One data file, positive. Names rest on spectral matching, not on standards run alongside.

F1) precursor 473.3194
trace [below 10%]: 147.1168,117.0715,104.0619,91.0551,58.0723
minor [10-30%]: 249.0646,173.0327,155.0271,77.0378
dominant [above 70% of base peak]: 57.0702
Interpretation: Composition C29H46O3P+; not identified further. Likely class: Benzene and substituted derivatives. (p = 0.98). RT = 3.1 min.
Assigned peaks: 249.0646 C13H14O3P+; 147.1168 C11H15+; 91.0551 C7H7+; 77.0378 C6H5+; 57.0702 C4H9+

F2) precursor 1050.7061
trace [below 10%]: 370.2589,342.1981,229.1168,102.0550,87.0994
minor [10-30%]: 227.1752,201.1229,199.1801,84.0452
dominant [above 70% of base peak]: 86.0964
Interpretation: Composition C54H96N7O13+; not identified further. Likely class: Peptidomimetics. (p = 1.00). RT = 2.9 min.
Assigned peaks: 227.1752 C12H23N2O2+; 201.1229 C9H17N2O3+; 199.1801 C11H23N2O+; 102.0550 C4H8NO2+; 86.0964 C5H12N+; 84.0452 C4H6NO+

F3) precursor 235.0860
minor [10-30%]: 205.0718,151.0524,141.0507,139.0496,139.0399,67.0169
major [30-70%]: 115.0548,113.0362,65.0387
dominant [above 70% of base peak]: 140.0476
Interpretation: Ion C15H11N2O+, likely [M+H]+ of C15H10N2O; structure open. (p = 0.91). RT = 1.7 min.
Ranked candidates for C15H10N2O [M+H]+: Cc1cc(=O)c2nccc3c4ccccc4n1c23: 0.17; none of these: 0.83
Assigned peaks: 151.0524 C12H7+ (loss of C3H4N2O); 140.0476 C10H6N+ (loss of C5H5NO); 115.0548 C9H7+; 67.0169 C4H3O+; 65.0387 C5H5+

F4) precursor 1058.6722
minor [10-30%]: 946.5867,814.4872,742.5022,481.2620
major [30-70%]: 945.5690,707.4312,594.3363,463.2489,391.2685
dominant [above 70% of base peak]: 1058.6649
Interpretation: Ion C53H93N7NaO13+, likely [M+Na]+ of C53H93N7O13; structure open. (p = 0.95). RT = 3.0 min.
Ranked candidates for C53H93N7O13 [M+Na]+: CC(C)CCCCCCCCCCC1OC(=O)C(CC(C)C)NC(=O)C(CC(C)C)NC(=O)C(CC(=O)O)NC(=O)C(C(C)C)NC(=O)C(CC(C)C)NC(=O)C(CC(C)C)NC(=O)C(CCC(=O)O)NC1=O: 0.07; CC(C)CCCCCCCCCC1CC(=O)OC(=O)CCC(N)C(=O)NC(CC(C)C)C(=O)NC(CC(C)C)C(=O)NC(C(C)C)C(=O)NC(CC(=O)O)C(=O)NC(CC(C)C)C(=O)NC(CC(C)C)C(=O)O1: 0.06; Surfactin C, CC(C)CCCCCCCCCC1CC(O)=NC(CCC(=O)O)C(O)=NC(CC(C)C)C(O)=NC(CC(C)C)C(O)=NC(C(C)C)C(O)=NC(CC(=O)O)C(O)=NC(CC(C)C)C(O)=NC(CC(C)C)C(=O)O1: 0.06; none of these: 0.81

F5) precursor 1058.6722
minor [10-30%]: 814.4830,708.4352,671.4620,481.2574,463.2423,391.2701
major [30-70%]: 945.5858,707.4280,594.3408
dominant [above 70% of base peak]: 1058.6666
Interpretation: Ion C53H93N7NaO13+, likely [M+Na]+ of C53H93N7O13; structure open. Likely class: Peptidomimetics. (p = 0.94). RT = 2.9 min

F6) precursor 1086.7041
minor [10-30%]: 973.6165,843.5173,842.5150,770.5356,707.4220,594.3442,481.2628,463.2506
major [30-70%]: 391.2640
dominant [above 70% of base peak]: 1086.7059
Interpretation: Ion C55H97N7NaO13+, likely [M+Na]+ of C55H97N7O13; structure open. Likely class: Peptidomimetics. Another ion of the same compound would help confirm this. (p = 0.93). RT = 3.0 min

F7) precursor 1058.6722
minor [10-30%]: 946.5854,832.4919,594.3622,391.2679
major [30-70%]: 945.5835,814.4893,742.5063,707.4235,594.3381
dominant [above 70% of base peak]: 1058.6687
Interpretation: Ion C53H93N7NaO13+, likely [M+Na]+ of C53H93N7O13; structure open. Likely class: Peptidomimetics. (p = 0.94). RT = 3.0 min

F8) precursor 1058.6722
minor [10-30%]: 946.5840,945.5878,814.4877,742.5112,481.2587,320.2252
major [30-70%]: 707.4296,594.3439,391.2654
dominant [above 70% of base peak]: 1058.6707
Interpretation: Ion C53H93N7NaO13+, likely [M+Na]+ of C53H93N7O13; structure open. Likely class: Peptidomimetics. (p = 0.94). RT = 2.9 min.
Assigned peaks: 1058.6707 C53H93N7NaO13+ (precursor); 320.2252 C13H30N5O4+

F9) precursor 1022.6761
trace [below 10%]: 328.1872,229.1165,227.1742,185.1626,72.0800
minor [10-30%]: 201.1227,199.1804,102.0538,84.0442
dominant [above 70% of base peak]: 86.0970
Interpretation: [M+H]+, C52H91N7O13, CC(C)CCCCCCCCC1CC(=O)NC(CCC(=O)O)C(=O)NC(CC(C)C)C(=O)NC(CC(C)C)C(=O)NC(C(C)C)C(=O)NC(CC(=O)O)C(=O)NC(CC(C)C)C(=O)NC(CC(C)C)C(=O)O1, Surfactin B [level 2] Chain isomers are possible. Compound class: Organic acids and derivatives / Peptidomimetics. RT = 2.8 min.
Assigned peaks: 227.1742 C12H23N2O2+; 201.1227 C9H17N2O3+; 199.1804 C11H23N2O+; 102.0538 C4H8NO2+; 86.0970 C5H12N+; 84.0442 C4H6NO+; 72.0800 C4H10N+

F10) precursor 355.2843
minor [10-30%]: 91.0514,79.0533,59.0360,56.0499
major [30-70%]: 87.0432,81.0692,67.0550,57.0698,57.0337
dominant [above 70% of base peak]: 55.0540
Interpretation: Composition C21H39O4+; not identified further. (p = 1.00). RT = 2.5 min.
Assigned peaks: 87.0432 C4H7O2+; 81.0692 C6H9+; 79.0533 C6H7+; 67.0550 C5H7+; 57.0698 C4H9+; 57.0337 C3H5O+; 55.0540 C4H7+

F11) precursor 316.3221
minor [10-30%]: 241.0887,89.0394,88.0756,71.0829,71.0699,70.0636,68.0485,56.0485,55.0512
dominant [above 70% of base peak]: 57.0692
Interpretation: Composition C19H42NO2+; not identified further. (p = 0.98). RT = 2.2 min.
Assigned peaks: 57.0692 C4H9+

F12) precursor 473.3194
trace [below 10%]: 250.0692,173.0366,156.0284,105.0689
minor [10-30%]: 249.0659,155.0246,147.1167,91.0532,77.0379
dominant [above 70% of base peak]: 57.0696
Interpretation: Composition C29H46O3P+; not identified further. Likely class: Benzene and substituted derivatives. (p = 0.98). RT = 3.1 min.
Assigned peaks: 249.0659 C13H14O3P+; 147.1167 C11H15+; 105.0689 C8H9+; 91.0532 C7H7+; 77.0379 C6H5+; 57.0696 C4H9+

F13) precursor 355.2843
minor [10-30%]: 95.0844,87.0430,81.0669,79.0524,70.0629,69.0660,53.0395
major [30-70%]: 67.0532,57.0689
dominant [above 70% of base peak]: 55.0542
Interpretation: Composition C21H39O4+; not identified further. (p = 1.00). RT = 2.5 min.
Assigned peaks: 95.0844 C7H11+; 87.0430 C4H7O2+; 79.0524 C6H7+; 67.0532 C5H7+; 57.0689 C4H9+; 55.0542 C4H7+; 53.0395 C4H5+

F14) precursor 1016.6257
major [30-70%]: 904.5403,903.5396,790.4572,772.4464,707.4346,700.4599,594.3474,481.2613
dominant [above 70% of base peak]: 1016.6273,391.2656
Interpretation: Ion C50H87N7NaO13+, likely [M+Na]+ of C50H87N7O13; structure open. Likely class: Peptidomimetics. (p = 0.90). RT = 2.6 min

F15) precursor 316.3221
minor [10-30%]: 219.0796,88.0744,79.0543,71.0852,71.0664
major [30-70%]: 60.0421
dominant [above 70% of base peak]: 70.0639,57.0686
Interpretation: Composition C19H42NO2+; not identified further. Likely class: Fatty Acyls. (p = 1.00). RT = 2.3 min.
Assigned peaks: 79.0543 C6H7+; 71.0852 C5H11+; 57.0686 C4H9+

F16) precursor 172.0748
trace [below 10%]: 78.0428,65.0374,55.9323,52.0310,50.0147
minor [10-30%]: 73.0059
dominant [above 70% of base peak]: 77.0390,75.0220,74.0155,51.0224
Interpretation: Composition C11H10NO+; not identified further. (p = 1.00). RT = 1.4 min.
Assigned peaks: 77.0390 C6H5+ (loss of C5H5NO); 65.0374 C5H5+; 51.0224 C4H3+

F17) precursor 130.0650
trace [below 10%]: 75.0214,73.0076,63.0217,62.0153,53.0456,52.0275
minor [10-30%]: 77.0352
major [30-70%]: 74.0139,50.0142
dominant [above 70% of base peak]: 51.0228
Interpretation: Quinoline, C9H7N, [M+H]+, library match (level 2). SMILES c1ccc2ncccc2c1. Compound class: Organoheterocyclic compounds > Quinolines and derivatives. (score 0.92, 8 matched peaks). RT = 1.4 min.
Assigned peaks: 63.0217 C5H3+ (loss of C4H5N); 51.0228 C4H3+ (loss of C5H5N)

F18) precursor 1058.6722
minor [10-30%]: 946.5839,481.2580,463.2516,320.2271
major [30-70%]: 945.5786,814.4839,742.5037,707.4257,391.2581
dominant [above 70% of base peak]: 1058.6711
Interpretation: Ion C53H93N7NaO13+, likely [M+Na]+ of C53H93N7O13; structure open. Likely class: Peptidomimetics. (p = 0.93). RT = 3.0 min

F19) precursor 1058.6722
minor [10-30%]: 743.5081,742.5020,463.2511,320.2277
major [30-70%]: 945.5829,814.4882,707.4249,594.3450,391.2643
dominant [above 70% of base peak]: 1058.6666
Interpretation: Ion C53H93N7NaO13+, likely [M+Na]+ of C53H93N7O13; structure open. (p = 0.94). RT = 3.0 min

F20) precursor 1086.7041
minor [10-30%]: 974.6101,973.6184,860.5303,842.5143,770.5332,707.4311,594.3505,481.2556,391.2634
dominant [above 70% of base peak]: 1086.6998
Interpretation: Ion C55H97N7NaO13+, likely [M+Na]+ of C55H97N7O13; structure open. Another ion of the same compound would help confirm this. (p = 0.93). RT = 3.0 min

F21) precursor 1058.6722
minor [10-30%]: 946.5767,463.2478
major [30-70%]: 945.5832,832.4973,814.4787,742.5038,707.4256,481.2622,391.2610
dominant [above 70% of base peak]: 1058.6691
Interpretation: Ion C53H93N7NaO13+, likely [M+Na]+ of C53H93N7O13; structure open. Likely class: Peptidomimetics. (p = 0.94). RT = 2.8 min

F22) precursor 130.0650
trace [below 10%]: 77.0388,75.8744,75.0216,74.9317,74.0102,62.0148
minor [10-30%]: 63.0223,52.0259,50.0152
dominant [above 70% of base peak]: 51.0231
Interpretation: Tentative: Quinoline (C9H7N, [M+H]+), c1ccc2ncccc2c1, or a close isomer. Compound class: Organoheterocyclic compounds / Quinolines and derivatives. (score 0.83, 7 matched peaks). RT = 1.4 min.
Assigned peaks: 77.0388 C6H5+ (loss of C3H3N); 63.0223 C5H3+ (loss of C4H5N); 51.0231 C4H3+ (loss of C5H5N)

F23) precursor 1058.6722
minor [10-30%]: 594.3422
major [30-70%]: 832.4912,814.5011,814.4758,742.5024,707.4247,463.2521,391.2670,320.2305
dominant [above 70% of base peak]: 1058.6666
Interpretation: Ion C53H93N7NaO13+, likely [M+Na]+ of C53H93N7O13; structure open. Likely class: Peptidomimetics. (p = 0.92). RT = 2.8 min.
Ranked candidates for C53H93N7O13 [M+Na]+: CC(C)CCCCCCCCCCC1OC(=O)C(CC(C)C)NC(=O)C(CC(C)C)NC(=O)C(CC(=O)O)NC(=O)C(C(C)C)NC(=O)C(CC(C)C)NC(=O)C(CC(C)C)NC(=O)C(CCC(=O)O)NC1=O: 0.07; Surfactin C, CC(C)CCCCCCCCCC1CC(O)=NC(CCC(=O)O)C(O)=NC(CC(C)C)C(O)=NC(CC(C)C)C(O)=NC(C(C)C)C(O)=NC(CC(=O)O)C(O)=NC(CC(C)C)C(O)=NC(CC(C)C)C(=O)O1: 0.06; none of these: 0.87

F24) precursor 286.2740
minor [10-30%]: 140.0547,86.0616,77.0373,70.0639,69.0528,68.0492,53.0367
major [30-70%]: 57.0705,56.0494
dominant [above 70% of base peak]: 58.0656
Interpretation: Composition C17H36NO2+; not identified further. (p = 1.00). RT = 2.1 min.
Assigned peaks: 77.0373 C6H5+; 70.0639 C4H8N+; 68.0492 C4H6N+; 58.0656 C3H8N+; 57.0705 C4H9+; 56.0494 C3H6N+

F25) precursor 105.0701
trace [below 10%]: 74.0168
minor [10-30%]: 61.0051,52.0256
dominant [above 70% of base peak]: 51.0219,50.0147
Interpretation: Composition C8H9+; not identified further. (p = 1.00). RT = 1.4 min.
Assigned peaks: 51.0219 C4H3+ (loss of C4H6)

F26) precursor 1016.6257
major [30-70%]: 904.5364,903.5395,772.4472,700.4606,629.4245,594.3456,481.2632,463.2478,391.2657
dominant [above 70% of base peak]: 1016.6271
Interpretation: Ion C50H87N7NaO13+, likely [M+Na]+ of C50H87N7O13; structure open. Likely class: Peptidomimetics. (p = 0.89). RT = 2.6 min

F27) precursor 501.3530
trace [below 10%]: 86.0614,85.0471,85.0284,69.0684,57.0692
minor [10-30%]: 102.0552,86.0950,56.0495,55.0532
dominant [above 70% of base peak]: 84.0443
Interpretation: Composition C26H49N2O7+; not identified further. Likely class: Carboxylic acids and derivatives. (p = 0.94). RT = 2.3 min.
Assigned peaks: 102.0552 C4H8NO2+; 86.0950 C5H12N+; 85.0284 C4H5O2+; 84.0443 C4H6NO+; 69.0684 C5H9+; 56.0495 C3H6N+; 55.0532 C4H7+

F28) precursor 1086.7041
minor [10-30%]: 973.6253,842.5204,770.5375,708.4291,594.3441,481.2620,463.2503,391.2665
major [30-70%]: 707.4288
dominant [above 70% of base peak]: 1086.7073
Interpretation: Ion C55H97N7NaO13+, likely [M+Na]+ of C55H97N7O13; structure open. Another ion of the same compound would help confirm this. (p = 0.93). RT = 3.0 min

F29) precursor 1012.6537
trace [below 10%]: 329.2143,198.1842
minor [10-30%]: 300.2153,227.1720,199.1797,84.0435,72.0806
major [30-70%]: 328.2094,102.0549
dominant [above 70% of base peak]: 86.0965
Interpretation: Composition C50H90N7O14+; not identified further. (p = 0.91). RT = 2.4 min.
Assigned peaks: 199.1797 C11H23N2O+; 198.1842 C12H24NO+; 102.0549 C4H8NO2+; 86.0965 C5H12N+; 84.0435 C4H6NO+; 72.0806 C4H10N+

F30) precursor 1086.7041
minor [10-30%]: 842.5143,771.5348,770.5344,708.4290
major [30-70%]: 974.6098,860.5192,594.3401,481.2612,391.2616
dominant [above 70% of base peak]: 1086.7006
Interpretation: Ion C55H97N7NaO13+, likely [M+Na]+ of C55H97N7O13; structure open. Likely class: Peptidomimetics. Another ion of the same compound would help confirm this. (p = 0.92). RT = 3.0 min

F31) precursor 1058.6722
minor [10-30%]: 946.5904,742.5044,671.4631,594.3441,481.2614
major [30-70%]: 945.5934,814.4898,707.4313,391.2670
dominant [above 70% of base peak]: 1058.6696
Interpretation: Ion C53H93N7NaO13+, likely [M+Na]+ of C53H93N7O13; structure open. Likely class: Peptidomimetics. (p = 0.93). RT = 2.9 min

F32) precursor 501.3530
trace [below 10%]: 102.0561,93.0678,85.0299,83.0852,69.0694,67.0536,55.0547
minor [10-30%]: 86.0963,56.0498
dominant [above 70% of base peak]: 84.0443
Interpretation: Composition C26H49N2O7+; not identified further. Likely class: Carboxylic acids and derivatives. (p = 0.94). RT = 2.3 min.
Assigned peaks: 102.0561 C4H8NO2+; 86.0963 C5H12N+; 84.0443 C4H6NO+; 69.0694 C5H9+; 56.0498 C3H6N+; 55.0547 C4H7+

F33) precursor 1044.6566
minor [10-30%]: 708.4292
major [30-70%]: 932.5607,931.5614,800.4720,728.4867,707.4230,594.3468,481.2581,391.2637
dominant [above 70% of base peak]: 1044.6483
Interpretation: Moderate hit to Surfactin B, CC(C)CCCCCCCCC1CC(=O)NC(CCC(=O)O)C(=O)NC(CC(C)C)C(=O)NC(CC(C)C)C(=O)NC(C(C)C)C(=O)NC(CC(=O)O)C(=O)NC(CC(C)C)C(=O)NC(CC(C)C)C(=O)O1; C52H91N7O13 as [M+Na]+. The formula is firmer than the structure. Chain isomers are possible. Class: Organic acids and derivatives > Peptidomimetics. RT = 2.8 min

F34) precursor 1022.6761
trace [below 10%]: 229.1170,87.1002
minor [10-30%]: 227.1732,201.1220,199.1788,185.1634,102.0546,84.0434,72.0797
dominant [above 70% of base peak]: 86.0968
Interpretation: Putatively Surfactin B (C52H91N7O13, [M+H]+): CC(C)CCCCCCCCC1CC(=O)NC(CCC(=O)O)C(=O)NC(CC(C)C)C(=O)NC(CC(C)C)C(=O)NC(C(C)C)C(=O)NC(CC(=O)O)C(=O)NC(CC(C)C)C(=O)NC(CC(C)C)C(=O)O1 Branching and double-bond position are not determined by this spectrum. RT = 2.8 min.
Assigned peaks: 201.1220 C9H17N2O3+; 199.1788 C11H23N2O+; 185.1634 C10H21N2O+; 102.0546 C4H8NO2+; 86.0968 C5H12N+; 84.0434 C4H6NO+; 72.0797 C4H10N+

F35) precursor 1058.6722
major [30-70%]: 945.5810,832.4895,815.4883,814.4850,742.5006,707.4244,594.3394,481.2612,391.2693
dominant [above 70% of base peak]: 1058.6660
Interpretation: Ion C53H93N7NaO13+, likely [M+Na]+ of C53H93N7O13; structure open. (p = 0.93). RT = 2.9 min

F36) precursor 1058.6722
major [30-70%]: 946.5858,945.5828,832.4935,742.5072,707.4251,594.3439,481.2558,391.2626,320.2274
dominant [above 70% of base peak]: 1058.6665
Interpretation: Ion C53H93N7NaO13+, likely [M+Na]+ of C53H93N7O13; structure open. (p = 0.91). RT = 3.0 min

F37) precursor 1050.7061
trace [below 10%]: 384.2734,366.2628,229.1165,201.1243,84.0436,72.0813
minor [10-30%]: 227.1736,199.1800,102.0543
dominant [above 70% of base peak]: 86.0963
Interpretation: Composition C54H96N7O13+; not identified further. Likely class: Peptidomimetics. (p = 1.00). RT = 2.9 min.
Assigned peaks: 229.1165 C10H17N2O4+; 227.1736 C12H23N2O2+; 201.1243 C9H17N2O3+; 199.1800 C11H23N2O+; 102.0543 C4H8NO2+; 86.0963 C5H12N+; 84.0436 C4H6NO+; 72.0813 C4H10N+

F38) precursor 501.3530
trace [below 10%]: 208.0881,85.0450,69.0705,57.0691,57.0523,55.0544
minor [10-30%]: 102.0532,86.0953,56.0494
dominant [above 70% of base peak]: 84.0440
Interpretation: Composition C26H49N2O7+; not identified further. (p = 0.94). RT = 2.3 min.
Assigned peaks: 102.0532 C4H8NO2+; 86.0953 C5H12N+; 84.0440 C4H6NO+; 69.0705 C5H9+; 56.0494 C3H6N+; 55.0544 C4H7+

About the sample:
Organism or sample type: Antarctic bacteria
Acquired on: Agilent QTOF
Treatment: lipopolysaccharide (LPS)
Medium: M2
Data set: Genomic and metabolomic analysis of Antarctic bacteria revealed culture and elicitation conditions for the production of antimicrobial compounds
